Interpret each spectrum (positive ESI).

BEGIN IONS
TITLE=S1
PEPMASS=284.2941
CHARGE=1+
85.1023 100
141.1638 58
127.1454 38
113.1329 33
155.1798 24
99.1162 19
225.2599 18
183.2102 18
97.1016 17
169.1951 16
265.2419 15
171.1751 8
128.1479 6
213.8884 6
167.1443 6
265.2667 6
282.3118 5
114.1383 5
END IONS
The ion is C18H38NO+. Confidence 0.99. Eluted at 8.0 min.
Annotated peaks: m/z 183.2102 C13H27+ (loss of C5H11NO); m/z 171.1751 C11H23O+ (loss of C7H15N); m/z 169.1951 C12H25+ (loss of C6H13NO); m/z 155.1798 C11H23+ (loss of C7H15NO); m/z 141.1638 C10H21+ (loss of C8H17NO); m/z 113.1329 C8H17+ (loss of C10H21NO); m/z 99.1162 C7H15+ (loss of C11H23NO); m/z 97.1016 C7H13+ (loss of C11H25NO); m/z 85.1023 C6H13+ (loss of C12H25NO)

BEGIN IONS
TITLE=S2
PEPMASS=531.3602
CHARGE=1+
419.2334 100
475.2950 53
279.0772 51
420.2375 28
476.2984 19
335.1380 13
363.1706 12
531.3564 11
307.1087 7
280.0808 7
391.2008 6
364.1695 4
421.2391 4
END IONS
Likely formula C32H51O4P ([M+H]+, ion C32H52O4P+). Confidence 0.97. Eluted at 9.3 min.
Annotated peaks: m/z 531.3564 precursor; m/z 475.2950 C28H44O4P+ (loss of C4H8); m/z 419.2334 C24H36O4P+ (loss of C8H16); m/z 391.2008 C22H32O4P+ (loss of C10H20); m/z 363.1706 C20H28O4P+ (loss of C12H24); m/z 335.1380 C18H24O4P+ (loss of C14H28); m/z 307.1087 C16H20O4P+; m/z 279.0772 C14H16O4P+
Possible structures for C32H51O4P [M+H]+ (probability): CCOP(=O)(Oc1c(C(C)(C)C)cc(C)cc1C(C)(C)C)Oc1c(C(C)(C)C)cc(C)cc1C(C)(C)C (in silico) (0.09); bis(2,4-ditert-butyl-6-methylphenyl) ethyl phosphate, CCOP(=O)(Oc1c(C)cc(C(C)(C)C)cc1C(C)(C)C)Oc1c(C)cc(C(C)(C)C)cc1C(C)(C)C (0.08); something else (0.83)

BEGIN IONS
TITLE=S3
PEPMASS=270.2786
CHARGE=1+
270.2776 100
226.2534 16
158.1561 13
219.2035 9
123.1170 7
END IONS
The ion is C17H36NO+. Possibly formed in the source. Confidence 0.99. Eluted at 9.6 min.
Annotated peaks: m/z 270.2776 precursor; m/z 226.2534 C15H32N+ (loss of C2H4O); m/z 123.1170 C9H15+ (loss of C8H21NO)

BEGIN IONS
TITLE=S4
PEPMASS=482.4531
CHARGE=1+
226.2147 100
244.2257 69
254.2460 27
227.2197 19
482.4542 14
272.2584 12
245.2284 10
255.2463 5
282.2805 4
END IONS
Likely formula C30H59NO3 ([M+H]+, ion C30H60NO3+). Likely class: Fatty Acyls. Confidence 0.99. Eluted at 9.7 min.
Annotated peaks: m/z 482.4542 precursor; m/z 282.2805 C18H36NO+; m/z 272.2584 C16H34NO2+; m/z 254.2460 C16H32NO+; m/z 244.2257 C14H30NO2+; m/z 226.2147 C14H28NO+
Possible structures for C30H59NO3 [M+H]+ (probability): CCCCCCCCCCCCCCCC(=O)OCCNC(=O)CCCCCCCCCCC (in silico) (0.16); something else (0.84)

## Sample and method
Organism: Homo sapiens
Instrument: maXis
Preparation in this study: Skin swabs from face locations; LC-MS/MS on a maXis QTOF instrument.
Treatment: Colgate facial cleanser
Time: day 14, 88 hours after use
Material: facial skin swab
Title: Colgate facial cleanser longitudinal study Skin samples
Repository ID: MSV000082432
